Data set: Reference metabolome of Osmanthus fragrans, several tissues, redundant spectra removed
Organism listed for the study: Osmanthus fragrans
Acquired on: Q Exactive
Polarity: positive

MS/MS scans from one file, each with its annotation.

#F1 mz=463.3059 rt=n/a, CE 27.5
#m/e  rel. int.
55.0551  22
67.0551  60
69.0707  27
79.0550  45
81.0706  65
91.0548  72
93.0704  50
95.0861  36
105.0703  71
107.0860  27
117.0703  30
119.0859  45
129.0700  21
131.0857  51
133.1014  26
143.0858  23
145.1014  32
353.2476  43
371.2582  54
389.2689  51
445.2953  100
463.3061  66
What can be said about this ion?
The ion is C27H43O6+.
Annotated peaks: 463.3061 C27H43O6+ (precursor); 445.2953 C27H41O5+ (H2O lost); 389.2689 C24H37O4+ (C3H6O2 lost); 371.2582 C24H35O3+ (C3H8O3 lost); 353.2476 C24H33O2+ (C3H10O4 lost); 145.1014 C11H13+; 143.0858 C11H11+; 133.1014 C10H13+; 131.0857 C10H11+; 129.0700 C10H9+; 119.0859 C9H11+; 117.0703 C9H9+; 107.0860 C8H11+; 105.0703 C8H9+; 95.0861 C7H11+; 93.0704 C7H9+; 91.0548 C7H7+; 81.0706 C6H9+; 79.0550 C6H7+; 69.0707 C5H9+; 67.0551 C5H7+; 55.0551 C4H7+

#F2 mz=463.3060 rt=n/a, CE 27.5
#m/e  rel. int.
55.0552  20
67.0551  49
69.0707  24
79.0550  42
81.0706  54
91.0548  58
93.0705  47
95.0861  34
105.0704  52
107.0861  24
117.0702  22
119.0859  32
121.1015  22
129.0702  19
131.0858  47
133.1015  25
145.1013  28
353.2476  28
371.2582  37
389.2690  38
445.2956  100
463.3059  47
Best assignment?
The ion is C27H43O6+.
Annotated peaks: 463.3059 C27H43O6+ (precursor); 445.2956 C27H41O5+ (H2O lost); 389.2690 C24H37O4+ (C3H6O2 lost); 371.2582 C24H35O3+ (C3H8O3 lost); 353.2476 C24H33O2+ (C3H10O4 lost); 145.1013 C11H13+; 133.1015 C10H13+; 131.0858 C10H11+; 129.0702 C10H9+; 121.1015 C9H13+; 119.0859 C9H11+; 117.0702 C9H9+; 107.0861 C8H11+; 105.0704 C8H9+; 95.0861 C7H11+; 93.0705 C7H9+; 91.0548 C7H7+; 81.0706 C6H9+; 79.0550 C6H7+; 69.0707 C5H9+; 67.0551 C5H7+; 55.0552 C4H7+

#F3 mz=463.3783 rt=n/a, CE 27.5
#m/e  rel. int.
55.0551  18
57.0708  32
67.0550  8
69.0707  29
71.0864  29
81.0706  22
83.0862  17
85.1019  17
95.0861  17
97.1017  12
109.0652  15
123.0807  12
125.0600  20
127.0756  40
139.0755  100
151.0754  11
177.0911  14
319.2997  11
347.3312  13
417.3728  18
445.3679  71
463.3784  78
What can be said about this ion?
The ion is C29H51O4+.
Annotated peaks: 463.3784 C29H51O4+ (precursor); 445.3679 C29H49O3+ (H2O lost); 417.3728 C28H49O2+ (CH2O2 lost); 347.3312 C24H43O+ (C5H8O3 lost); 319.2997 C22H39O+ (C7H12O3 lost); 177.0911 C11H13O2+; 151.0754 C9H11O2+; 139.0755 C8H11O2+; 127.0756 C7H11O2+; 125.0600 C7H9O2+; 123.0807 C8H11O+; 109.0652 C7H9O+; 97.1017 C7H13+; 95.0861 C7H11+; 85.1019 C6H13+; 83.0862 C6H11+; 81.0706 C6H9+; 71.0864 C5H11+; 69.0707 C5H9+; 67.0550 C5H7+; 57.0708 C4H9+; 55.0551 C4H7+

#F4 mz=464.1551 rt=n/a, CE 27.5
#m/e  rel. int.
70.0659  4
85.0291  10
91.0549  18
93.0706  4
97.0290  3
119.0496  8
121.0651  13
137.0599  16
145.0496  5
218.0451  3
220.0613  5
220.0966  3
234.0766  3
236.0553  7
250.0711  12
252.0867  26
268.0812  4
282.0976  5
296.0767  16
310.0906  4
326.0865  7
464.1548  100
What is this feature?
Formula only (level 4): ion C22H26NO10+; adduct uncertain.
Annotated peaks: 464.1548 C22H26NO10+ (precursor); 296.0767 C13H14NO7+ (C9H12O3 lost); 282.0976 C13H16NO6+ (C9H10O4 lost); 268.0812 C12H14NO6+ (C10H12O4 lost); 252.0867 C12H14NO5+; 250.0711 C12H12NO5+; 236.0553 C11H10NO5+; 234.0766 C12H12NO4+; 220.0966 C12H14NO3+; 220.0613 C11H10NO4+; 218.0451 C11H8NO4+; 145.0496 C6H9O4+; 137.0599 C8H9O2+; 121.0651 C8H9O+; 119.0496 C8H7O+; 97.0290 C5H5O2+; 93.0706 C7H9+; 91.0549 C7H7+; 85.0291 C4H5O2+

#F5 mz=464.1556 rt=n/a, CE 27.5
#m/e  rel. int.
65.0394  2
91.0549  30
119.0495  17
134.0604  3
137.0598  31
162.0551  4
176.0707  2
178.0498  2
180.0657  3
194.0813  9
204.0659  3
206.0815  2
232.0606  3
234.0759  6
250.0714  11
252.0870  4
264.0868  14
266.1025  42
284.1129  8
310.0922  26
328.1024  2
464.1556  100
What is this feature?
The ion is C22H26NO10+.
Annotated peaks: 464.1556 C22H26NO10+ (precursor); 328.1024 C14H18NO8+ (C8H8O2 lost); 310.0922 C14H16NO7+ (C8H10O3 lost); 284.1129 C13H18NO6+ (C9H8O4 lost); 266.1025 C13H16NO5+ (C9H10O5 lost); 264.0868 C13H14NO5+; 252.0870 C12H14NO5+; 250.0714 C12H12NO5+; 234.0759 C12H12NO4+; 232.0606 C12H10NO4+; 206.0815 C11H12NO3+; 204.0659 C11H10NO3+; 194.0813 C10H12NO3+; 180.0657 C9H10NO3+; 178.0498 C9H8NO3+; 176.0707 C10H10NO2+; 162.0551 C9H8NO2+; 137.0598 C8H9O2+; 134.0604 C8H8NO+; 119.0495 C8H7O+; 91.0549 C7H7+; 65.0394 C5H5+

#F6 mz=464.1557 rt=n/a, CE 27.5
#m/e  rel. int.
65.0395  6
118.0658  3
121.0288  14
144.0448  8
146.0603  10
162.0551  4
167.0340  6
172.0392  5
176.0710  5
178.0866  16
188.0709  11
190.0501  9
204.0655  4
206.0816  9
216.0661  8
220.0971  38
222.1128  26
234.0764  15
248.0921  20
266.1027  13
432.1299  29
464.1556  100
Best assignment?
Tentative composition C22H26NO10+.
Annotated peaks: 464.1556 C22H26NO10+ (precursor); 432.1299 C21H22NO9+ (CH4O lost); 266.1027 C13H16NO5+ (C9H10O5 lost); 248.0921 C13H14NO4+; 234.0764 C12H12NO4+; 222.1128 C12H16NO3+; 220.0971 C12H14NO3+; 216.0661 C12H10NO3+; 206.0816 C11H12NO3+; 204.0655 C11H10NO3+; 190.0501 C10H8NO3+; 188.0709 C11H10NO2+; 178.0866 C10H12NO2+; 176.0710 C10H10NO2+; 172.0392 C10H6NO2+; 167.0340 C8H7O4+; 162.0551 C9H8NO2+; 146.0603 C9H8NO+; 144.0448 C9H6NO+; 121.0288 C7H5O2+; 118.0658 C8H8N+; 65.0395 C5H5+

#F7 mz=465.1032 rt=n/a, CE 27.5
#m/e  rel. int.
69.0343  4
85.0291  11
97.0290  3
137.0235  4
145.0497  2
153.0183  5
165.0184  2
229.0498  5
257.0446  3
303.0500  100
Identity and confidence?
Neutral formula C21H20O12 ([M+H]+); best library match Hyperoside, SMILES c1cc(O)c(O)cc1-c1oc2cc(O)cc(O)c2c(=O)c1OC1OC(CO)C(O)C(O)C1O. Could also be Isoquercitroside (O=c1c(OC2OC(C(O)CO)C(O)C2O)c(-c2ccc(O)c(O)c2)oc2cc(O)cc(O)c12). Compound class: Flavonoids.
Annotated peaks: 303.0500 C15H11O7+ (C6H10O5 lost); 257.0446 C14H9O5+; 229.0498 C13H9O4+; 165.0184 C8H5O4+; 153.0183 C7H5O4+; 145.0497 C6H9O4+; 137.0235 C7H5O3+; 97.0290 C5H5O2+; 85.0291 C4H5O2+; 69.0343 C4H5O+

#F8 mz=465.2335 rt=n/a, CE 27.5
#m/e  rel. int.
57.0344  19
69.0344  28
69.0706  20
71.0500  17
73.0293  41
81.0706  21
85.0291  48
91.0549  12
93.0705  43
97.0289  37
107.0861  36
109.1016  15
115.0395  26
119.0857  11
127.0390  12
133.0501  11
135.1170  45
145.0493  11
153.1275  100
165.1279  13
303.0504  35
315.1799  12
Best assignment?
The ion is C21H37O11+.
Annotated peaks: 315.1799 C16H27O6+ (C5H10O5 lost); 165.1279 C11H17O+; 153.1275 C10H17O+; 145.0493 C6H9O4+; 135.1170 C10H15+; 133.0501 C5H9O4+; 127.0390 C6H7O3+; 119.0857 C9H11+; 115.0395 C5H7O3+; 109.1016 C8H13+; 107.0861 C8H11+; 97.0289 C5H5O2+; 93.0705 C7H9+; 91.0549 C7H7+; 85.0291 C4H5O2+; 81.0706 C6H9+; 73.0293 C3H5O2+; 71.0500 C4H7O+; 69.0706 C5H9+; 69.0344 C4H5O+; 57.0344 C3H5O+

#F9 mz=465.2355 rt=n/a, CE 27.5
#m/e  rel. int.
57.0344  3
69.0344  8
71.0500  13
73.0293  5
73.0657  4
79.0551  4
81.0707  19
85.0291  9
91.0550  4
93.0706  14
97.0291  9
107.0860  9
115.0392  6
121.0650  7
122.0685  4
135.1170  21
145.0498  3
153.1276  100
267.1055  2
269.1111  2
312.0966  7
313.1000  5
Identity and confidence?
The ion is C21H37O11+.
Annotated peaks: 153.1276 C10H17O+; 135.1170 C10H15+; 121.0650 C8H9O+; 115.0392 C5H7O3+; 107.0860 C8H11+; 97.0291 C5H5O2+; 93.0706 C7H9+; 91.0550 C7H7+; 85.0291 C4H5O2+; 81.0707 C6H9+; 73.0657 C4H9O+; 73.0293 C3H5O2+; 71.0500 C4H7O+; 69.0344 C4H5O+

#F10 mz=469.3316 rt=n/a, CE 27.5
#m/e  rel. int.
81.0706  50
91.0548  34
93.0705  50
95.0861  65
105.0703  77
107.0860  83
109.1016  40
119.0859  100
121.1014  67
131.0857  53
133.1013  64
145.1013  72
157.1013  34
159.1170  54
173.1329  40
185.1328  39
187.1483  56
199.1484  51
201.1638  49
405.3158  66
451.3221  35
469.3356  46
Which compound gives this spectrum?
Ion C30H45O4+, likely [M+H]+ of C30H44O4; structure open. Likely class: Prenol lipids.
Annotated peaks: 469.3356 C30H45O4+ (precursor); 451.3221 C30H43O3+ (H2O lost); 405.3158 C29H41O+ (CH2O2 + H2O lost); 201.1638 C15H21+; 199.1484 C15H19+; 187.1483 C14H19+; 185.1328 C14H17+; 173.1329 C13H17+; 159.1170 C12H15+; 157.1013 C12H13+; 145.1013 C11H13+; 133.1013 C10H13+; 131.0857 C10H11+; 121.1014 C9H13+; 119.0859 C9H11+; 109.1016 C8H13+; 107.0860 C8H11+; 105.0703 C8H9+; 95.0861 C7H11+; 93.0705 C7H9+; 91.0548 C7H7+; 81.0706 C6H9+
Possible structures for C30H44O4 [M+H]+ (probability): CC1(C(=O)O)CCC2(C)CCC3(C)C(=C2C1)CC(=O)C1C2(C)CCC(=O)C(C)(C)C2CCC13C, p=0.08; CC1(C)CCC23CCC4(C)C(CCC5C6(C)CC(=O)C(=O)C(C)(C)C6CCC54C)C2C1OC3=O, p=0.03; none of these, p=0.89

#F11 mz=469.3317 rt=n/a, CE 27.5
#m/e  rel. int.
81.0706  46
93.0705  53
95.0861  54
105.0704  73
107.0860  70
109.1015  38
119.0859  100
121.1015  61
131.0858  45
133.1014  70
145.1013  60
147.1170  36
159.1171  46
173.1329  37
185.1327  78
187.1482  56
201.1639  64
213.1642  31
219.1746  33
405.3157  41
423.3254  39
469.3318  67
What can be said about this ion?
Ion C30H45O4+, likely [M+H]+ of C30H44O4; structure open. Likely class: Prenol lipids.
Annotated peaks: 469.3318 C30H45O4+ (precursor); 423.3254 C29H43O2+ (CH2O2 lost); 405.3157 C29H41O+ (CH2O2 + H2O lost); 219.1746 C15H23O+; 213.1642 C16H21+; 201.1639 C15H21+; 187.1482 C14H19+; 185.1327 C14H17+; 173.1329 C13H17+; 159.1171 C12H15+; 147.1170 C11H15+; 145.1013 C11H13+; 133.1014 C10H13+; 131.0858 C10H11+; 121.1015 C9H13+; 119.0859 C9H11+; 109.1015 C8H13+; 107.0860 C8H11+; 105.0704 C8H9+; 95.0861 C7H11+; 93.0705 C7H9+; 81.0706 C6H9+
Possible structures for C30H44O4 [M+H]+ (probability): CC1(C(=O)O)CCC2(C)CCC3(C)C(=C2C1)CC(=O)C1C2(C)CCC(=O)C(C)(C)C2CCC13C, p=0.08; CC1(C)CCC23CCC4(C)C(CCC5C6(C)CC(=O)C(=O)C(C)(C)C6CCC54C)C2C1OC3=O, p=0.03; none of these, p=0.89

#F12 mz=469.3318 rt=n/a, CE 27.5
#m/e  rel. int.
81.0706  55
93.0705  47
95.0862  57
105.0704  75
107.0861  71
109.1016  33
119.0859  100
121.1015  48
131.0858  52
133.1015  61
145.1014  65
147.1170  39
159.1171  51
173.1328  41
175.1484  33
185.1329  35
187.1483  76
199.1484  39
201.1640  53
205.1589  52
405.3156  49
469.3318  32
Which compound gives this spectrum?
Ion C30H45O4+, likely [M+H]+ of C30H44O4; structure open. Likely class: Prenol lipids.
Annotated peaks: 469.3318 C30H45O4+ (precursor); 405.3156 C29H41O+ (CH2O2 + H2O lost); 205.1589 C14H21O+; 201.1640 C15H21+; 199.1484 C15H19+; 187.1483 C14H19+; 185.1329 C14H17+; 175.1484 C13H19+; 173.1328 C13H17+; 159.1171 C12H15+; 147.1170 C11H15+; 145.1014 C11H13+; 133.1015 C10H13+; 131.0858 C10H11+; 121.1015 C9H13+; 119.0859 C9H11+; 109.1016 C8H13+; 107.0861 C8H11+; 105.0704 C8H9+; 95.0862 C7H11+; 93.0705 C7H9+; 81.0706 C6H9+
Possible structures for C30H44O4 [M+H]+ (probability): CC1(C(=O)O)CCC2(C)CCC3(C)C(=C2C1)CC(=O)C1C2(C)CCC(=O)C(C)(C)C2CCC13C, p=0.08; CC1(C)CCC23CCC4(C)C(CCC5C6(C)CC(=O)C(=O)C(C)(C)C6CCC54C)C2C1OC3=O, p=0.03; none of these, p=0.89

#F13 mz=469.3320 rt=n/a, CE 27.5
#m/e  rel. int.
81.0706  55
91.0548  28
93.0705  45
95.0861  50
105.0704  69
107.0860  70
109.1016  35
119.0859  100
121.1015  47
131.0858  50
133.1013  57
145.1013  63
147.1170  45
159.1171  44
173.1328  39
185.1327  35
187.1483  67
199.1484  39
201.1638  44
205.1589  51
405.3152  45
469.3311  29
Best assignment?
Ion C30H45O4+, likely [M+H]+ of C30H44O4; structure open. Likely class: Prenol lipids.
Annotated peaks: 469.3311 C30H45O4+ (precursor); 405.3152 C29H41O+ (CH2O2 + H2O lost); 205.1589 C14H21O+; 201.1638 C15H21+; 199.1484 C15H19+; 187.1483 C14H19+; 185.1327 C14H17+; 173.1328 C13H17+; 159.1171 C12H15+; 147.1170 C11H15+; 145.1013 C11H13+; 133.1013 C10H13+; 131.0858 C10H11+; 121.1015 C9H13+; 119.0859 C9H11+; 109.1016 C8H13+; 107.0860 C8H11+; 105.0704 C8H9+; 95.0861 C7H11+; 93.0705 C7H9+; 91.0548 C7H7+; 81.0706 C6H9+
Possible structures for C30H44O4 [M+H]+ (probability): CC1(C(=O)O)CCC2(C)CCC3(C)C(=C2C1)CC(=O)C1C2(C)CCC(=O)C(C)(C)C2CCC13C, p=0.08; CC1(C)CCC23CCC4(C)C(CCC5C6(C)CC(=O)C(=O)C(C)(C)C6CCC54C)C2C1OC3=O, p=0.03; none of these, p=0.89

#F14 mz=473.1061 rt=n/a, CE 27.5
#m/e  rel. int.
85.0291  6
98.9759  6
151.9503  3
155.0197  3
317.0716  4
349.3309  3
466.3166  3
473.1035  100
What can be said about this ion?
No annotation.

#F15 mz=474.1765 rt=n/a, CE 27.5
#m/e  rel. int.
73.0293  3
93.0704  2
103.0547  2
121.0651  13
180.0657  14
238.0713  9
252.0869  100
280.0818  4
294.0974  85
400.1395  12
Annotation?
Tentative composition C24H28NO9+.
Annotated peaks: 400.1395 C21H22NO7+ (C3H6O2 lost); 294.0974 C14H16NO6+ (C10H12O3 lost); 252.0869 C12H14NO5+; 238.0713 C11H12NO5+; 180.0657 C9H10NO3+; 121.0651 C8H9O+

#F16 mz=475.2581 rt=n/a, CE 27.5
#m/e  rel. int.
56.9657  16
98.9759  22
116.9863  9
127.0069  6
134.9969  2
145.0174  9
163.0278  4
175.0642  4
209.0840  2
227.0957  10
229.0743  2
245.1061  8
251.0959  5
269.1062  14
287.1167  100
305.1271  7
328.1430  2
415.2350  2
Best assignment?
Unassigned.

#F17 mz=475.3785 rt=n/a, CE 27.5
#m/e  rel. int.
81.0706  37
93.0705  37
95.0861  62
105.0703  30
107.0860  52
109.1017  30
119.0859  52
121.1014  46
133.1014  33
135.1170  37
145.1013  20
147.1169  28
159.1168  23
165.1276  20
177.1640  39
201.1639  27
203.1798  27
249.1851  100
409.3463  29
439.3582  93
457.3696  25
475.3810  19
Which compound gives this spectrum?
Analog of Allobetulin (CC1(C)CCC23CCC4(C)C(CCC5C6(C)CCC(O)C(C)(C)C6CCC54C)C2C1OC3); mass difference +31.9898, +O2. Formula C30H50O4, [M+H]+. Probably two more oxygens; the site is not known. The scaffold is a hypothesis.
Annotated peaks: 475.3810 C30H51O4+ (precursor); 457.3696 C30H49O3+ (H2O lost); 439.3582 C30H47O2+ (2 H2O lost); 249.1851 C16H25O2+; 203.1798 C15H23+; 201.1639 C15H21+; 177.1640 C13H21+; 159.1168 C12H15+; 147.1169 C11H15+; 145.1013 C11H13+; 135.1170 C10H15+; 133.1014 C10H13+; 121.1014 C9H13+; 119.0859 C9H11+; 109.1017 C8H13+; 107.0860 C8H11+; 105.0703 C8H9+; 95.0861 C7H11+; 93.0705 C7H9+; 81.0706 C6H9+

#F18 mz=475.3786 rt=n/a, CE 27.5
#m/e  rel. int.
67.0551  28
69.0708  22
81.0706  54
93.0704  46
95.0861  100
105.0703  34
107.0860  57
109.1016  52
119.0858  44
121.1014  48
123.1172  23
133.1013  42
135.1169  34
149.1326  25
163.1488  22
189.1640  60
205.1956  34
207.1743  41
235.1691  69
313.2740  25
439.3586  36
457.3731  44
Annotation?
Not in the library, but it fragments like Allobetulin (CC1(C)CCC23CCC4(C)C(CCC5C6(C)CCC(O)C(C)(C)C6CCC54C)C2C1OC3) offset by +31.9898 = +O2. Likely C30H50O4, observed as [M+H]+. Suggests two more oxygens. The link is tentative.
Annotated peaks: 439.3586 C30H47O2+ (2 H2O lost); 235.1691 C15H23O2+; 207.1743 C14H23O+; 205.1956 C15H25+; 189.1640 C14H21+; 163.1488 C12H19+; 149.1326 C11H17+; 135.1169 C10H15+; 133.1013 C10H13+; 123.1172 C9H15+; 121.1014 C9H13+; 119.0858 C9H11+; 109.1016 C8H13+; 107.0860 C8H11+; 105.0703 C8H9+; 95.0861 C7H11+; 93.0704 C7H9+; 81.0706 C6H9+; 69.0708 C5H9+; 67.0551 C5H7+

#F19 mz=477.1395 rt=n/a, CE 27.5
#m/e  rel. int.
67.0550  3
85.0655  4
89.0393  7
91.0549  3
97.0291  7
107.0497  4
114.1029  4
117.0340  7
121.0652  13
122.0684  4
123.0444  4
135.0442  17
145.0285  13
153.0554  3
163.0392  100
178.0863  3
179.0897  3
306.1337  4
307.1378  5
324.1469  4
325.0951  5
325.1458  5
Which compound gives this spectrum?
The ion is C23H25O11+. Likely class: Cinnamic acids and derivatives.
Annotated peaks: 163.0392 C9H7O3+; 145.0285 C9H5O2+; 135.0442 C8H7O2+; 123.0444 C7H7O2+; 121.0652 C8H9O+; 117.0340 C8H5O+; 107.0497 C7H7O+; 97.0291 C5H5O2+; 89.0393 C7H5+

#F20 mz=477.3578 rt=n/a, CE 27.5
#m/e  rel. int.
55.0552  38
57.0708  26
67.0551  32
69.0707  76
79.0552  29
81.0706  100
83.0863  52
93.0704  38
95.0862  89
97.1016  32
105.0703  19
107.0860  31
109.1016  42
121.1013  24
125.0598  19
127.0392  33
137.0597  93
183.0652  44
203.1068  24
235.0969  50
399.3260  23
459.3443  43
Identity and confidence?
The ion is C29H49O5+.
Annotated peaks: 399.3260 C27H43O2+ (C2H6O3 lost); 235.0969 C13H15O4+; 203.1068 C13H15O2+; 183.0652 C9H11O4+; 137.0597 C8H9O2+; 127.0392 C6H7O3+; 125.0598 C7H9O2+; 121.1013 C9H13+; 109.1016 C8H13+; 107.0860 C8H11+; 105.0703 C8H9+; 97.1016 C7H13+; 95.0862 C7H11+; 93.0704 C7H9+; 83.0863 C6H11+; 81.0706 C6H9+; 79.0552 C6H7+; 69.0707 C5H9+; 67.0551 C5H7+; 57.0708 C4H9+; 55.0552 C4H7+

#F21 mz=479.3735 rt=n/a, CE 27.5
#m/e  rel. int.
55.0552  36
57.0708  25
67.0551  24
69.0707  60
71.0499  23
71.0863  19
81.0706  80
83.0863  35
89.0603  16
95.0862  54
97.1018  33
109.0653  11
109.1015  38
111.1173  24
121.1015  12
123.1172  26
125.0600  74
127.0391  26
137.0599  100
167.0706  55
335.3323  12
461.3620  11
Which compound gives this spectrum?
Ion C29H51O5+, likely [M+H]+ of C29H50O5; structure open.
Annotated peaks: 335.3323 C23H43O+ (C6H8O4 lost); 167.0706 C9H11O3+; 137.0599 C8H9O2+; 127.0391 C6H7O3+; 125.0600 C7H9O2+; 123.1172 C9H15+; 121.1015 C9H13+; 111.1173 C8H15+; 109.1015 C8H13+; 109.0653 C7H9O+; 97.1018 C7H13+; 95.0862 C7H11+; 83.0863 C6H11+; 81.0706 C6H9+; 71.0863 C5H11+; 71.0499 C4H7O+; 69.0707 C5H9+; 67.0551 C5H7+; 57.0708 C4H9+; 55.0552 C4H7+

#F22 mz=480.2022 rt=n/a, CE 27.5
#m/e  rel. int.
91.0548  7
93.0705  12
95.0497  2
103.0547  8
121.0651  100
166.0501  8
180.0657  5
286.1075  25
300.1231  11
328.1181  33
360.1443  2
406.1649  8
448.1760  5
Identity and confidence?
Ion C27H30NO7+, likely [M+H]+ of C27H29NO7; structure open.
Annotated peaks: 448.1760 C26H26NO6+ (CH4O lost); 406.1649 C24H24NO5+ (C3H6O2 lost); 328.1181 C18H18NO5+ (C9H12O2 lost); 300.1231 C17H18NO4+ (C10H12O3 lost); 286.1075 C16H16NO4+ (C11H14O3 lost); 180.0657 C9H10NO3+; 166.0501 C8H8NO3+; 121.0651 C8H9O+; 103.0547 C8H7+; 93.0705 C7H9+; 91.0548 C7H7+

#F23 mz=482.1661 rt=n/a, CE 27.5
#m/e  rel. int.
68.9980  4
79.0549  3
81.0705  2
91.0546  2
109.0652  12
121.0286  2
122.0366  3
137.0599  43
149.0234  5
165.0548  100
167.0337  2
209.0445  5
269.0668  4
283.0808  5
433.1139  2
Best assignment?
Ion C22H28NO11+, likely [M+NH4]+ of C22H24O11; structure open.
Annotated peaks: 209.0445 C10H9O5+; 165.0548 C9H9O3+; 149.0234 C8H5O3+; 137.0599 C8H9O2+; 109.0652 C7H9O+

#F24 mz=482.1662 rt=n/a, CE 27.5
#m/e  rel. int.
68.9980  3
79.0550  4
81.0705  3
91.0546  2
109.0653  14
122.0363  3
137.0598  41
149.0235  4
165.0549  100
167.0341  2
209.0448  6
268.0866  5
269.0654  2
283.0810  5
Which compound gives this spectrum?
Ion C22H28NO11+, likely [M+NH4]+ of C22H24O11; structure open.
Annotated peaks: 283.0810 C13H15O7+ (C9H13NO4 lost); 209.0448 C10H9O5+; 165.0549 C9H9O3+; 149.0235 C8H5O3+; 137.0598 C8H9O2+; 109.0653 C7H9O+

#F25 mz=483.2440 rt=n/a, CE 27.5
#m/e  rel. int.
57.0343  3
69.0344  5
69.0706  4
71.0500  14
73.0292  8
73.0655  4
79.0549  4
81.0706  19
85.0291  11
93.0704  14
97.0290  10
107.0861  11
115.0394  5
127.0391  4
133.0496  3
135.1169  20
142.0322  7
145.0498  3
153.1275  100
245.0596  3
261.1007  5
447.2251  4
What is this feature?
Ion C21H39O12+, likely [M+H]+ of C21H38O12; structure open.
Annotated peaks: 447.2251 C21H35O10+ (2 H2O lost); 153.1275 C10H17O+; 135.1169 C10H15+; 115.0394 C5H7O3+; 107.0861 C8H11+; 97.0290 C5H5O2+; 93.0704 C7H9+; 85.0291 C4H5O2+; 81.0706 C6H9+; 79.0549 C6H7+; 73.0655 C4H9O+; 73.0292 C3H5O2+; 71.0500 C4H7O+; 69.0344 C4H5O+
